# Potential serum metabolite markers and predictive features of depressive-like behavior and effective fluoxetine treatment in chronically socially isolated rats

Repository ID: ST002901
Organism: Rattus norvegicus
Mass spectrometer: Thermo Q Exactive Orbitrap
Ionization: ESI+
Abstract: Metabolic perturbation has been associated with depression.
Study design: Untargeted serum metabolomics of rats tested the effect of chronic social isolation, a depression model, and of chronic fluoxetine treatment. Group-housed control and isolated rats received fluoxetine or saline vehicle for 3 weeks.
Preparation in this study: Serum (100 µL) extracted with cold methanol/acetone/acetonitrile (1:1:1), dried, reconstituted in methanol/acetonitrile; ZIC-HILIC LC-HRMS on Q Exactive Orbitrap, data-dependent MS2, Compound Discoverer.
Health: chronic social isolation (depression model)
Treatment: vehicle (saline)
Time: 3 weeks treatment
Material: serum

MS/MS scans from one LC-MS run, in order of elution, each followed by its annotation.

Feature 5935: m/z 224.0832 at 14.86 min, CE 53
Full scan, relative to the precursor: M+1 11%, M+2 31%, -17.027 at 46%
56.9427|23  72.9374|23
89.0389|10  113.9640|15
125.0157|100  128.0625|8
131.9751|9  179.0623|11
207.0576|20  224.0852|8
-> Ion formula C12H15ClNO+; adduct and structure open. Class: Benzene and substituted derivatives. Estimated probability 1.00.
Peak assignments: 89.0389: C7H5+ (loss of C5H10ClNO); 125.0157: C7H6Cl+ (loss of C5H9NO); 179.0623: C11H12Cl+ (loss of CH3NO); 207.0576: C12H12ClO+ (loss of NH3); 224.0852: precursor

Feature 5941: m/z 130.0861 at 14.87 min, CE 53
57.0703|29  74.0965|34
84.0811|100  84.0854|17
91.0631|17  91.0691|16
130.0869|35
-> C6H12NO2+; most likely C6H11NO2 as [M+H]+. No structure assigned. Class: Carboxylic acids and derivatives. Estimated probability 0.96.
Peak assignments: 57.0703: C4H9+ (loss of C2H3NO2); 74.0965: C4H12N+ (loss of C2O2); 84.0811: C5H10N+ (loss of CH2O2); 130.0869: precursor

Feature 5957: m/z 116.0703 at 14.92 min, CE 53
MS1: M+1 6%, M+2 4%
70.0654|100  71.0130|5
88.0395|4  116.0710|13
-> Ion formula C5H10NO2+; adduct and structure open. Class: Carboxylic acids and derivatives. Possibly formed in the source. Estimated probability 1.00.
Peak assignments: 70.0654: C4H8N+ (loss of CH2O2); 71.0130: C3H3O2+ (loss of C2H7N); 88.0395: C3H6NO2+ (loss of C2H4); 116.0710: precursor

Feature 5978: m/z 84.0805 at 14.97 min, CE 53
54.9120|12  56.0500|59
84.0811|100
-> Ion formula C5H10N+; adduct and structure open. Estimated probability 1.00.
Peak assignments: 56.0500: C3H6N+ (loss of C2H4); 84.0811: precursor

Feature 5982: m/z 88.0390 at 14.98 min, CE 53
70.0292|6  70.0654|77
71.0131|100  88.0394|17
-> Ion formula C3H6NO2+; adduct and structure open. Estimated probability 1.00.
Peak assignments: 70.0292: C3H4NO+ (loss of H2O); 71.0131: C3H3O2+ (loss of NH3); 88.0394: precursor
